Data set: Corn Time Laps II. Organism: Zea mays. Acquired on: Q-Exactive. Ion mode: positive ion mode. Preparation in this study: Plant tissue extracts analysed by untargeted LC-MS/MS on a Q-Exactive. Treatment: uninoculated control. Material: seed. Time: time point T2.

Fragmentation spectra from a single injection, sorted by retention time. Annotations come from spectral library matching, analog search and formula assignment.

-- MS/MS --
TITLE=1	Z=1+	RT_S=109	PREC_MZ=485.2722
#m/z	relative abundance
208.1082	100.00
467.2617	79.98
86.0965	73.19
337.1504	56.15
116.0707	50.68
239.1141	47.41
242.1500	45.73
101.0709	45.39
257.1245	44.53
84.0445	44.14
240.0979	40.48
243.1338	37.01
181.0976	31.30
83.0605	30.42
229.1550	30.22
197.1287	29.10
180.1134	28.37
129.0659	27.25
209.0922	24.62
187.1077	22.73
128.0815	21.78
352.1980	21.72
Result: C21H37N6O7+; most likely C21H36N6O7 as [M+H]+. No structure assigned. Class: Polypeptides. Estimated probability 0.93.
Peaks: 467.2617: C21H35N6O6+ loss of H2O; 352.1980: C16H26N5O4+; 337.1504: C15H21N4O5+; 257.1245: C10H17N4O4+; 243.1338: C11H19N2O4+; 242.1500: C11H20N3O3+; 240.0979: C10H14N3O4+; 239.1141: C10H15N4O3+; 229.1550: C11H21N2O3+; 209.0922: C10H13N2O3+; 208.1082: C10H14N3O2+; 197.1287: C10H17N2O2+; 187.1077: C8H15N2O3+; 181.0976: C9H13N2O2+; 180.1134: C9H14N3O+; 129.0659: C5H9N2O2+; 128.0815: C5H10N3O+; 116.0707: C5H10NO2+; 101.0709: C4H9N2O+; 86.0965: C5H12N+; 84.0445: C4H6NO+; 83.0605: C4H7N2+

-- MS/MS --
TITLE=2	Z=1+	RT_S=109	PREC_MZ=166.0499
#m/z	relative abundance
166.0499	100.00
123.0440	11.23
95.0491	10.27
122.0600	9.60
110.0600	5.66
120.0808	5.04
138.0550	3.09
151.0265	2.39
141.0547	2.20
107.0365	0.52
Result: Formula C8H7NO3, ion [M+H]+. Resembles Coixol (COc1ccc2[nH]c(=O)oc2c1) but not peak for peak; possibly an isomer. Compound class: Organoheterocyclic compounds / Benzoxazoles.
Peaks: 166.0499: precursor; 151.0265: C7H5NO3+•; 138.0550: C7H8NO2+ loss of CO; 123.0440: C7H7O2+ loss of HNCO; 122.0600: C7H8NO+ loss of CO2; 110.0600: C6H8NO+ loss of C2O2; 95.0491: C6H7O+ loss of C2HNO2

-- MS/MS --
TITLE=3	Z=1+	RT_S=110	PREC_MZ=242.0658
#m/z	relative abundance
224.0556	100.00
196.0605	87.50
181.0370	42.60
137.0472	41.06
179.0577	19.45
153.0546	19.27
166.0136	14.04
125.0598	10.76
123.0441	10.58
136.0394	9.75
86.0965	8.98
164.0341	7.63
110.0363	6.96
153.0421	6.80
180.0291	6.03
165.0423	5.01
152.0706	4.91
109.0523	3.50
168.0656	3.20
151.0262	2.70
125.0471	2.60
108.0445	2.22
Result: Composition C10H12NO6+; not identified further. Estimated probability 1.00.
Peaks: 224.0556: C10H10NO5+ loss of H2O; 196.0605: C9H10NO4+ loss of CH2O2; 181.0370: C8H7NO4+•; 180.0291: C8H6NO4+ loss of C2H6O2; 179.0577: C9H9NO3+•; 166.0136: C7H4NO4+ loss of C3H8O2; 164.0341: C8H6NO3+ loss of C2H6O3; 153.0546: C8H9O3+ loss of C2H3NO3; 152.0706: C8H10NO2+ loss of C2H2O4; 137.0472: C7H7NO2+•; 136.0394: C7H6NO2+; 125.0598: C7H9O2+; 123.0441: C7H7O2+

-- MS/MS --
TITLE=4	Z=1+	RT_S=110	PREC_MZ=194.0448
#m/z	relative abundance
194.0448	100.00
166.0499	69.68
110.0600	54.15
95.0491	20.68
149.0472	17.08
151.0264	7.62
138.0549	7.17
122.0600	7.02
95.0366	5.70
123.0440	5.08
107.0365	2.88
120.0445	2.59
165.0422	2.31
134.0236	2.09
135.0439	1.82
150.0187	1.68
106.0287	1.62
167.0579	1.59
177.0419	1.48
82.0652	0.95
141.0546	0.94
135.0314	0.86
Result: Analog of Coixol (COc1ccc2[nH]c(=O)oc2c1); mass difference +27.9949, +CO. Ion C9H8NO4+, neutral C9H7NO4. The formula is firmer than the structure.
Peaks: 194.0448: precursor; 166.0499: C8H8NO3+ loss of CO; 151.0264: C7H5NO3+•; 138.0549: C7H8NO2+ loss of C2O2; 134.0236: C7H4NO2+ loss of C2H4O2; 123.0440: C7H7O2+ loss of C2HNO2; 122.0600: C7H8NO+ loss of C2O3; 110.0600: C6H8NO+ loss of C3O3; 106.0287: C6H4NO+ loss of C3H4O3; 95.0491: C6H7O+ loss of C3HNO3

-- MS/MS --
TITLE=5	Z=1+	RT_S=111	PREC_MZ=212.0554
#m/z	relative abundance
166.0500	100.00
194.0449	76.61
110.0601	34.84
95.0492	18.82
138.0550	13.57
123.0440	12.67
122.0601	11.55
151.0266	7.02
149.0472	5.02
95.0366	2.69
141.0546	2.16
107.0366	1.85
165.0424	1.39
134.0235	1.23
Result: Composition C9H10NO5+; not identified further. Class: Benzoxazines. Estimated probability 1.00.
Peaks: 194.0449: C9H8NO4+ loss of H2O; 166.0500: C8H8NO3+ loss of CH2O2; 138.0550: C7H8NO2+ loss of C2H2O3; 123.0440: C7H7O2+ loss of C2H3NO3; 122.0601: C7H8NO+ loss of C2H2O4; 110.0601: C6H8NO+; 95.0492: C6H7O+

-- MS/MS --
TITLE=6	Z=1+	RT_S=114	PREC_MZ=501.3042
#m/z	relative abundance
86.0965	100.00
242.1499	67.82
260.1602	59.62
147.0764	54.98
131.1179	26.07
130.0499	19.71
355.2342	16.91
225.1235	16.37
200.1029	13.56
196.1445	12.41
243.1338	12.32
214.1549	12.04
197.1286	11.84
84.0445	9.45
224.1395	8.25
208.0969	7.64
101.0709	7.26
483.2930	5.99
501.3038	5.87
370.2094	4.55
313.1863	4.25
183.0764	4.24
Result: C22H41N6O7+; most likely C22H40N6O7 as [M+H]+. No structure assigned. Class: Polypeptides. Estimated probability 0.95.
Possible structures for C22H40N6O7 [M+H]+ (probability): CC(C)CC(NC(=O)C(N)CCC(N)=O)C(=O)NC(CC(C)C)C(=O)NC(CCC(N)=O)C(=O)O (in silico): 0.11; CCC(C)C(NC(=O)C(N)CCC(N)=O)C(=O)NC(CC(C)C)C(=O)NC(CCC(N)=O)C(=O)O (in silico): 0.04; not listed: 0.85
Peaks: 501.3038: precursor; 483.2930: C22H39N6O6+ loss of H2O; 370.2094: C16H28N5O5+; 355.2342: C17H31N4O4+; 313.1863: C14H25N4O4+; 260.1602: C11H22N3O4+; 243.1338: C11H19N2O4+; 242.1499: C11H20N3O3+; 225.1235: C11H17N2O3+; 224.1395: C11H18N3O2+; 214.1549: C10H20N3O2+; 208.0969: C11H14NO3+; 200.1029: C8H14N3O3+; 197.1286: C10H17N2O2+; 196.1445: C10H18N3O+; 183.0764: C8H11N2O3+; 147.0764: C5H11N2O3+; 131.1179: C6H15N2O+; 130.0499: C5H8NO3+; 101.0709: C4H9N2O+; 86.0965: C5H12N+; 84.0445: C4H6NO+

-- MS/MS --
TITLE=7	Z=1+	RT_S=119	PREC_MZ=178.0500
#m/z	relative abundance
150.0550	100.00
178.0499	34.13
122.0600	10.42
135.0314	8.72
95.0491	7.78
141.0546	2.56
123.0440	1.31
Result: Composition C9H8NO3+; not identified further. Estimated probability 1.00.
Peaks: 178.0499: precursor; 150.0550: C8H8NO2+ loss of CO; 122.0600: C7H8NO+ loss of C2O2; 95.0491: C6H7O+ loss of C3HNO2

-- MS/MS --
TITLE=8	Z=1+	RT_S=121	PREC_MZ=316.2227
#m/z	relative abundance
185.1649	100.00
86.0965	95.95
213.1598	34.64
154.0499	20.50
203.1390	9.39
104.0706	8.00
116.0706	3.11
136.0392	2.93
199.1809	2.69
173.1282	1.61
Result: C15H30N3O4+; most likely C15H29N3O4 as [M+H]+. No structure assigned. Class: Polypeptides. Estimated probability 0.98.
Peaks: 213.1598: C11H21N2O2+; 203.1390: C9H19N2O3+; 185.1649: C10H21N2O+; 154.0499: C7H8NO3+; 104.0706: C4H10NO2+; 86.0965: C5H12N+

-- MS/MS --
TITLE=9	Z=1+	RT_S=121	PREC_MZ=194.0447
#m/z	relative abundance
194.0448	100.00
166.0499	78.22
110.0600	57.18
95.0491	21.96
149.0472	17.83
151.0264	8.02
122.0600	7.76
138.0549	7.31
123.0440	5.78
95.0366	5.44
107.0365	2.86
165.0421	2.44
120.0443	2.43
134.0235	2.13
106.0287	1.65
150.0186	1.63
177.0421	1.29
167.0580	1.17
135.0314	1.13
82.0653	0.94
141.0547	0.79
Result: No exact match. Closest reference: Coixol, COc1ccc2[nH]c(=O)oc2c1 ([M+H]+ 166.0499), shifted by +27.9949 (+CO). So [M+H]+ of C9H7NO4. The link is tentative.
Peaks: 194.0448: precursor; 166.0499: C8H8NO3+ loss of CO; 151.0264: C7H5NO3+•; 138.0549: C7H8NO2+ loss of C2O2; 134.0235: C7H4NO2+ loss of C2H4O2; 123.0440: C7H7O2+ loss of C2HNO2; 122.0600: C7H8NO+ loss of C2O3; 110.0600: C6H8NO+ loss of C3O3; 106.0287: C6H4NO+ loss of C3H4O3; 95.0491: C6H7O+ loss of C3HNO3

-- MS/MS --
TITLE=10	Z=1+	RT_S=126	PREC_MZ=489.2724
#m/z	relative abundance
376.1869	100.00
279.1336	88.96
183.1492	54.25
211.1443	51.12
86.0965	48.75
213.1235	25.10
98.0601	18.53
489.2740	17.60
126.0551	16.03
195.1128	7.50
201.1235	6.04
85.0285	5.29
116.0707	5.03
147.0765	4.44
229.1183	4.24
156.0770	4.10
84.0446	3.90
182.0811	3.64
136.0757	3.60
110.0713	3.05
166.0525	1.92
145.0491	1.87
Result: C25H37N4O6+; most likely C25H36N4O6 as [M+H]+. No structure assigned. Class: Polypeptides. Estimated probability 0.99.
Possible structures for C25H36N4O6 [M+H]+ (probability): CC(C)CC(N)C(=O)N1CCCC1C(=O)N1CCCC1C(=O)NC(Cc1ccc(O)cc1)C(=O)O (in silico): 0.09; CCC(C)C(N)C(=O)N1CCCC1C(=O)N1CCCC1C(=O)NC(Cc1ccc(O)cc1)C(=O)O (in silico): 0.09; not listed: 0.82
Peaks: 489.2740: precursor; 376.1869: C19H26N3O5+; 279.1336: C14H19N2O4+; 229.1183: C10H17N2O4+; 213.1235: C10H17N2O3+; 211.1443: C11H19N2O2+; 201.1235: C9H17N2O3+; 195.1128: C10H15N2O2+; 183.1492: C10H19N2O+; 156.0770: C6H10N3O2+; 147.0765: C5H11N2O3+; 126.0551: C6H8NO2+; 116.0707: C5H10NO2+; 98.0601: C5H8NO+; 86.0965: C5H12N+; 85.0285: C4H5O2+

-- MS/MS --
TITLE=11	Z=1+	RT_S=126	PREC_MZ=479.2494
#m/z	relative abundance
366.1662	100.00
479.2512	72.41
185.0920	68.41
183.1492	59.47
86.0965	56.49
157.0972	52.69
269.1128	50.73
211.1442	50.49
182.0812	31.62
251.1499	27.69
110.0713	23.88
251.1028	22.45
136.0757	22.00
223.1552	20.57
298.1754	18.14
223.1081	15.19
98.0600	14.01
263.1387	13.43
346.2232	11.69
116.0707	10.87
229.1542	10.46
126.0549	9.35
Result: C23H35N4O7+; most likely C23H34N4O7 as [M+H]+. No structure assigned. Class: Polypeptides. Estimated probability 1.00.
Peaks: 479.2512: precursor; 366.1662: C17H24N3O6+; 346.2232: C17H32NO6+; 298.1754: C14H24N3O4+; 269.1128: C12H17N2O5+; 263.1387: C14H19N2O3+; 251.1028: C12H15N2O4+; 229.1542: C11H21N2O3+; 223.1081: C11H15N2O3+; 211.1442: C11H19N2O2+; 185.0920: C8H13N2O3+; 183.1492: C10H19N2O+; 182.0812: C9H12NO3+; 157.0972: C7H13N2O2+; 136.0757: C8H10NO+; 126.0549: C6H8NO2+; 116.0707: C5H10NO2+; 110.0713: C5H8N3+; 98.0600: C5H8NO+; 86.0965: C5H12N+

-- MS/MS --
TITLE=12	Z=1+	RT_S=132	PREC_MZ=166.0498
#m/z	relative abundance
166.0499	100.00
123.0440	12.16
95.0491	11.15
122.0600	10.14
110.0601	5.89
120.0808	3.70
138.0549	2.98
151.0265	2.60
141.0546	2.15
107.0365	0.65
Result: [M+H]+ of C8H7NO3. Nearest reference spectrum Coixol, COc1ccc2[nH]c(=O)oc2c1; the fit is partial, so an isomer is as likely. Class: Organoheterocyclic compounds > Benzoxazoles.
Peaks: 166.0499: precursor; 151.0265: C7H5NO3+•; 138.0549: C7H8NO2+ loss of CO; 123.0440: C7H7O2+ loss of HNCO; 122.0600: C7H8NO+ loss of CO2; 110.0601: C6H8NO+ loss of C2O2; 95.0491: C6H7O+ loss of C2HNO2

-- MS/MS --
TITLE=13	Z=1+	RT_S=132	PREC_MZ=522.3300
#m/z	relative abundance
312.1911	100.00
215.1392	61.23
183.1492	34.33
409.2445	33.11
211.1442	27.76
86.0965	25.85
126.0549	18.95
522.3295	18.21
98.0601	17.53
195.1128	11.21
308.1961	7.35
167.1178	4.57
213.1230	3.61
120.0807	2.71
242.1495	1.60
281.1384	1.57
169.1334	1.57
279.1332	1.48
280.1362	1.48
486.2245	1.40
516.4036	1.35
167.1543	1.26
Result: C26H44N5O6+; most likely C26H43N5O6 as [M+H]+. No structure assigned. Class: Polypeptides. Estimated probability 1.00.
Possible structures for C26H43N5O6 [M+H]+ (probability): CCC(C)C(N)C(=O)N1CCCC1C(=O)N1CCCC1C(=O)N1CCCC1C(=O)NC(C(=O)O)C(C)C (in silico): 0.08; CC(C)CC(N)C(=O)N1CCCC1C(=O)N1CCCC1C(=O)N1CCCC1C(=O)NC(C(=O)O)C(C)C (in silico): 0.08; not listed: 0.84
Peaks: 522.3295: precursor; 409.2445: C20H33N4O5+; 312.1911: C15H26N3O4+; 308.1961: C16H26N3O3+; 215.1392: C10H19N2O3+; 211.1442: C11H19N2O2+; 195.1128: C10H15N2O2+; 183.1492: C10H19N2O+; 167.1178: C9H15N2O+; 126.0549: C6H8NO2+; 98.0601: C5H8NO+; 86.0965: C5H12N+

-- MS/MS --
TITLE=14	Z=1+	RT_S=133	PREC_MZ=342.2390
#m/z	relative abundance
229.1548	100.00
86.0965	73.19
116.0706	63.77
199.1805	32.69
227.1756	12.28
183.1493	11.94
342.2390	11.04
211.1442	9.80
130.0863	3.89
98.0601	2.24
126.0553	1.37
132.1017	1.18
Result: [M+H]+ of C17H31N3O4: diprotin A, CCC(C)C(N)C(=O)N1CCCC1C(=O)NC(C(=O)O)C(C)CC, or an isomer much like it. Class: Carboxylic acids and derivatives. Estimated probability 0.92.
Possible structures for C17H31N3O4 [M+H]+ (probability): diprotin A, CCC(C)C(N)C(=O)N1CCCC1C(=O)NC(C(=O)O)C(C)CC: 0.32; Leu-Pro-Ile, CCC(C)C(NC(=O)C1CCCN1C(=O)C(N)CC(C)C)C(=O)O: 0.06; Ile-Pro-Leu, CCC(C)C(N)C(=O)N1CCCC1C(=O)NC(CC(C)C)C(=O)O: 0.04; Leu-Pro-Leu, CC(C)CC(N)C(=O)N1CCCC1C(=O)NC(CC(C)C)C(=O)O: 0.03; not listed: 0.55
Peaks: 342.2390: precursor; 229.1548: C11H21N2O3+; 227.1756: C12H23N2O2+; 211.1442: C11H19N2O2+; 199.1805: C11H23N2O+; 183.1493: C10H19N2O+; 116.0706: C5H10NO2+; 86.0965: C5H12N+

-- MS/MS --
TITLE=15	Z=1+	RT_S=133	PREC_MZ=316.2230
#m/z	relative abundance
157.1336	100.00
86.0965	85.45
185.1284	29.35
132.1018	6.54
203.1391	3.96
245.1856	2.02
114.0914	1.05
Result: C15H30N3O4+; most likely C15H29N3O4 as [M+H]+. No structure assigned. Estimated probability 0.99.
Possible structures for C15H29N3O4 [M+H]+ (probability): Ala-Ile-Ile, CCC(C)C(NC(=O)C(NC(=O)C(C)N)C(C)CC)C(=O)O: 0.08; Ala-Ile-Leu, CCC(C)C(NC(=O)C(C)N)C(=O)NC(CC(C)C)C(=O)O: 0.06; Ala-Leu-Ile, CCC(C)C(NC(=O)C(CC(C)C)NC(=O)C(C)N)C(=O)O: 0.05; Ala-Leu-Leu, CC(C)CC(NC(=O)C(CC(C)C)NC(=O)C(C)N)C(=O)O: 0.03; not listed: 0.78
Peaks: 185.1284: C9H17N2O2+; 157.1336: C8H17N2O+; 132.1018: C6H14NO2+; 86.0965: C5H12N+

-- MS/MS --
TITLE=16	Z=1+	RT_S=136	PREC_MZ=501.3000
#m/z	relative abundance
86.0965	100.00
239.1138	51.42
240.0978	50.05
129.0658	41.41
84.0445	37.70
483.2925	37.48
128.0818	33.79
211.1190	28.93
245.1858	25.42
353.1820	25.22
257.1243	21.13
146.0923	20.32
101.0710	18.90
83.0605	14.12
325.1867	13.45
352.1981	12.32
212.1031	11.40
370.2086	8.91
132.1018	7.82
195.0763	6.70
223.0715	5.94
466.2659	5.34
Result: C22H41N6O7+; most likely C22H40N6O7 as [M+H]+. No structure assigned. Class: Polypeptides. Estimated probability 0.95.
Peaks: 483.2925: C22H39N6O6+ loss of H2O; 466.2659: C22H36N5O6+ loss of H2O + NH3; 370.2086: C16H28N5O5+; 353.1820: C16H25N4O5+; 352.1981: C16H26N5O4+; 325.1867: C15H25N4O4+; 257.1243: C10H17N4O4+; 245.1858: C12H25N2O3+; 240.0978: C10H14N3O4+; 223.0715: C10H11N2O4+; 212.1031: C9H14N3O3+; 211.1190: C9H15N4O2+; 195.0763: C9H11N2O3+; 146.0923: C5H12N3O2+; 132.1018: C6H14NO2+; 129.0658: C5H9N2O2+; 128.0818: C5H10N3O+; 101.0710: C4H9N2O+; 86.0965: C5H12N+; 84.0445: C4H6NO+; 83.0605: C4H7N2+

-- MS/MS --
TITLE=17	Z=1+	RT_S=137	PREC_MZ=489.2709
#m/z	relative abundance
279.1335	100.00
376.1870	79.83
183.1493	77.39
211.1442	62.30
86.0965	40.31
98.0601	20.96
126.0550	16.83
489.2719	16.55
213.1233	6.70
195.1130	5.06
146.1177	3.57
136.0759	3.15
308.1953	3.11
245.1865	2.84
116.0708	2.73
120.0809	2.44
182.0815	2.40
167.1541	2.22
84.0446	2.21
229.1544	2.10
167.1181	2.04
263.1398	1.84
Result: C25H37N4O6+; most likely C25H36N4O6 as [M+H]+. No structure assigned. Class: Polypeptides. Estimated probability 1.00.
Possible structures for C25H36N4O6 [M+H]+ (probability): CC(C)CC(N)C(=O)N1CCCC1C(=O)N1CCCC1C(=O)NC(Cc1ccc(O)cc1)C(=O)O (in silico): 0.09; CCC(C)C(N)C(=O)N1CCCC1C(=O)N1CCCC1C(=O)NC(Cc1ccc(O)cc1)C(=O)O (in silico): 0.09; not listed: 0.82
Peaks: 489.2719: precursor; 376.1870: C19H26N3O5+; 279.1335: C14H19N2O4+; 213.1233: C10H17N2O3+; 211.1442: C11H19N2O2+; 195.1130: C10H15N2O2+; 183.1493: C10H19N2O+; 126.0550: C6H8NO2+; 98.0601: C5H8NO+; 86.0965: C5H12N+

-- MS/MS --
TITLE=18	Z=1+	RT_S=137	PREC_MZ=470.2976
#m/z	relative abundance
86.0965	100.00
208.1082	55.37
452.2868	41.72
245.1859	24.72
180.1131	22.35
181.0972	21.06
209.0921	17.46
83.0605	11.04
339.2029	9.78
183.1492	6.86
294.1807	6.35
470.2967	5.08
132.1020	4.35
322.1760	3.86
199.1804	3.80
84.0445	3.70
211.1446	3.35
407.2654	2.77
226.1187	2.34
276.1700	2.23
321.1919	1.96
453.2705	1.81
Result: C22H40N5O6+; most likely C22H39N5O6 as [M+H]+. No structure assigned. Estimated probability 0.97.
Peaks: 470.2967: precursor; 452.2868: C22H38N5O5+ loss of H2O; 339.2029: C16H27N4O4+; 294.1807: C15H24N3O3+; 245.1859: C12H25N2O3+; 209.0921: C10H13N2O3+; 208.1082: C10H14N3O2+; 183.1492: C10H19N2O+; 181.0972: C9H13N2O2+; 180.1131: C9H14N3O+; 132.1020: C6H14NO2+; 86.0965: C5H12N+; 83.0605: C4H7N2+

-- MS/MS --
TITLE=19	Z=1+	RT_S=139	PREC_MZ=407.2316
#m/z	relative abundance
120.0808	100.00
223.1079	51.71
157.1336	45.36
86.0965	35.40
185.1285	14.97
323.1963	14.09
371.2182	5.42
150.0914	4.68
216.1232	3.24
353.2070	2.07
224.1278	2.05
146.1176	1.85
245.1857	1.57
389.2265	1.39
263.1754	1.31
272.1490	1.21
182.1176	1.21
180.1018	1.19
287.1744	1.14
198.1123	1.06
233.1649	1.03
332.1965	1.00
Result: C20H31N4O5+; most likely C20H30N4O5 as [M+H]+. No structure assigned. Class: Polypeptides. Estimated probability 1.00.
Possible structures for C20H30N4O5 [M+H]+ (probability): CC(C)CC(NC(=O)C(C)N)C(=O)NC(Cc1ccccc1)C(=O)NCC(=O)O (in silico): 0.12; not listed: 0.88
Peaks: 323.1963: C17H27N2O4+ loss of C3H4N2O; 223.1079: C11H15N2O3+; 185.1285: C9H17N2O2+; 157.1336: C8H17N2O+; 150.0914: C9H12NO+; 120.0808: C8H10N+; 86.0965: C5H12N+

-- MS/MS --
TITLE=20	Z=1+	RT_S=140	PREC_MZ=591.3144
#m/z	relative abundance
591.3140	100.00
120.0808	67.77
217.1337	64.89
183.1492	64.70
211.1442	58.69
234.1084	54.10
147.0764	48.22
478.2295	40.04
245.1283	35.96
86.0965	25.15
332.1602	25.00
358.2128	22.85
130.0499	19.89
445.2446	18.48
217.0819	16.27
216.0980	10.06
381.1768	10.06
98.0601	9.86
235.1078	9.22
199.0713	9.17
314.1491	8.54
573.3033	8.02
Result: C28H43N6O8+; most likely C28H42N6O8 as [M+H]+. No structure assigned. Class: Polypeptides. Estimated probability 0.93.
Possible structures for C28H42N6O8 [M+H]+ (probability): CC(C)CC(N)C(=O)N1CCCC1C(=O)NC(Cc1ccccc1)C(=O)NC(CO)C(=O)NC(CCC(N)=O)C(=O)O (in silico): 0.09; CCC(C)C(N)C(=O)N1CCCC1C(=O)NC(Cc1ccccc1)C(=O)NC(CO)C(=O)NC(CCC(N)=O)C(=O)O (in silico): 0.05; not listed: 0.86
Peaks: 591.3140: precursor; 573.3033: C28H41N6O7+ loss of H2O; 478.2295: C22H32N5O7+; 445.2446: C23H33N4O5+; 381.1768: C17H25N4O6+; 358.2128: C20H28N3O3+; 332.1602: C17H22N3O4+; 314.1491: C17H20N3O3+; 245.1283: C14H17N2O2+; 235.1078: C12H15N2O3+; 234.1084: C8H16N3O5+; 217.1337: C13H17N2O+; 217.0819: C8H13N2O5+; 216.0980: C8H14N3O4+; 211.1442: C11H19N2O2+; 199.0713: C8H11N2O4+; 183.1492: C10H19N2O+; 147.0764: C5H11N2O3+; 130.0499: C5H8NO3+; 120.0808: C8H10N+; 98.0601: C5H8NO+; 86.0965: C5H12N+

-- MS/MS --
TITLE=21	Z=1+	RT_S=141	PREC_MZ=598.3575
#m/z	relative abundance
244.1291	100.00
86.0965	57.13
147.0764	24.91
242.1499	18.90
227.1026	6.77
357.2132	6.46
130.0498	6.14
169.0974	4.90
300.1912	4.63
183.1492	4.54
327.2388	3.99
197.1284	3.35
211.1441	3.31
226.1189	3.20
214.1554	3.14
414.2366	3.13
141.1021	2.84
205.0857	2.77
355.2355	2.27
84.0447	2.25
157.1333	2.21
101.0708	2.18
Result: C27H48N7O8+; most likely C27H47N7O8 as [M+H]+. No structure assigned. Class: Polypeptides. Estimated probability 0.92.
Peaks: 357.2132: C16H29N4O5+; 300.1912: C14H26N3O4+; 244.1291: C10H18N3O4+; 242.1499: C11H20N3O3+; 227.1026: C10H15N2O4+; 183.1492: C10H19N2O+; 169.0974: C8H13N2O2+; 147.0764: C5H11N2O3+; 130.0498: C5H8NO3+; 86.0965: C5H12N+

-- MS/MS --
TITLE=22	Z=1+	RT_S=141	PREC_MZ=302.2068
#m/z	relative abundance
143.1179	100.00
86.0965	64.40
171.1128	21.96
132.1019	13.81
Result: C14H28N3O4+; most likely C14H27N3O4 as [M+H]+. No structure assigned. Estimated probability 0.99.
Possible structures for C14H27N3O4 [M+H]+ (probability): Gly-Ile-Ile, CCC(C)C(NC(=O)C(NC(=O)CN)C(C)CC)C(=O)O: 0.17; Gly-Leu-Ile, CCC(C)C(NC(=O)C(CC(C)C)NC(=O)CN)C(=O)O: 0.05; Gly-Ile-Leu, CCC(C)C(NC(=O)CN)C(=O)NC(CC(C)C)C(=O)O: 0.04; not listed: 0.74
Peaks: 171.1128: C8H15N2O2+; 143.1179: C7H15N2O+; 132.1019: C6H14NO2+; 86.0965: C5H12N+

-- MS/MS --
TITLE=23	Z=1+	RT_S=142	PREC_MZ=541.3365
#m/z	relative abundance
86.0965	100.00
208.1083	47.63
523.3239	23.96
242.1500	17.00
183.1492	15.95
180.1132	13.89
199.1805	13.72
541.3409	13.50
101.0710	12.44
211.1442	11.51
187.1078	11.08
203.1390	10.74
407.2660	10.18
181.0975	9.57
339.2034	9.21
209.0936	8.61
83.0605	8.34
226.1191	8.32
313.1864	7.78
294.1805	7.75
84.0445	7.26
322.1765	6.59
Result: C25H45N6O7+; most likely C25H44N6O7 as [M+H]+. No structure assigned. Class: Polypeptides. Estimated probability 0.95.
Peaks: 541.3409: precursor; 523.3239: C25H43N6O6+ loss of H2O; 407.2660: C21H35N4O4+; 339.2034: C16H27N4O4+; 322.1765: C16H24N3O4+; 313.1864: C14H25N4O4+; 294.1805: C15H24N3O3+; 242.1500: C11H20N3O3+; 226.1191: C10H16N3O3+; 211.1442: C11H19N2O2+; 208.1083: C10H14N3O2+; 203.1390: C9H19N2O3+; 199.1805: C11H23N2O+; 187.1078: C8H15N2O3+; 183.1492: C10H19N2O+; 181.0975: C9H13N2O2+; 180.1132: C9H14N3O+; 101.0710: C4H9N2O+; 86.0965: C5H12N+; 84.0445: C4H6NO+; 83.0605: C4H7N2+

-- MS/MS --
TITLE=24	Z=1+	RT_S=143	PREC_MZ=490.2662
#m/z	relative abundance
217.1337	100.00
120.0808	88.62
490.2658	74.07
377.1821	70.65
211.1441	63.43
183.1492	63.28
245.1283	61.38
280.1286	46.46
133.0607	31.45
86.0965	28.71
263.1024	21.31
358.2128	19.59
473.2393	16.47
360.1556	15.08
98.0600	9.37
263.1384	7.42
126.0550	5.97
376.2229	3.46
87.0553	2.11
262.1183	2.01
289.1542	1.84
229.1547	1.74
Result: C24H36N5O6+; most likely C24H35N5O6 as [M+H]+. No structure assigned. Estimated probability 1.00.
Possible structures for C24H35N5O6 [M+H]+ (probability): CC(C)CC(N)C(=O)N1CCCC1C(=O)NC(Cc1ccccc1)C(=O)NC(CC(N)=O)C(=O)O (in silico): 0.15; CCC(C)C(N)C(=O)N1CCCC1C(=O)NC(Cc1ccccc1)C(=O)NC(CC(N)=O)C(=O)O (in silico): 0.06; not listed: 0.79
Peaks: 490.2658: precursor; 473.2393: C24H33N4O6+ loss of NH3; 377.1821: C18H25N4O5+; 360.1556: C18H22N3O5+; 358.2128: C20H28N3O3+; 280.1286: C13H18N3O4+; 263.1384: C14H19N2O3+; 263.1024: C13H15N2O4+; 245.1283: C14H17N2O2+; 217.1337: C13H17N2O+; 211.1441: C11H19N2O2+; 183.1492: C10H19N2O+; 133.0607: C4H9N2O3+; 126.0550: C6H8NO2+; 120.0808: C8H10N+; 98.0600: C5H8NO+; 86.0965: C5H12N+

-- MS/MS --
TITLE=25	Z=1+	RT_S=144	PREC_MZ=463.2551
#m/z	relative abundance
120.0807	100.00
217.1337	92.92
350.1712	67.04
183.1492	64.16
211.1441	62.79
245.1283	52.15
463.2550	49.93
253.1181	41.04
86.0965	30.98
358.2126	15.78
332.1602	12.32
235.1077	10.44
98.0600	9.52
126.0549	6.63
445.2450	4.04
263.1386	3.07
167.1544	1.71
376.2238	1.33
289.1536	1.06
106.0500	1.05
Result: C23H35N4O6+; most likely C23H34N4O6 as [M+H]+. No structure assigned. Class: Polypeptides. Estimated probability 0.99.
Possible structures for C23H34N4O6 [M+H]+ (probability): CC(C)CC(N)C(=O)N1CCCC1C(=O)NC(Cc1ccccc1)C(=O)NC(CO)C(=O)O (in silico): 0.15; CCC(C)C(N)C(=O)N1CCCC1C(=O)NC(Cc1ccccc1)C(=O)NC(CO)C(=O)O (in silico): 0.07; not listed: 0.78
Peaks: 463.2550: precursor; 445.2450: C23H33N4O5+ loss of H2O; 358.2126: C20H28N3O3+; 350.1712: C17H24N3O5+; 332.1602: C17H22N3O4+; 253.1181: C12H17N2O4+; 245.1283: C14H17N2O2+; 235.1077: C12H15N2O3+; 217.1337: C13H17N2O+; 211.1441: C11H19N2O2+; 183.1492: C10H19N2O+; 126.0549: C6H8NO2+; 120.0807: C8H10N+; 98.0600: C5H8NO+; 86.0965: C5H12N+
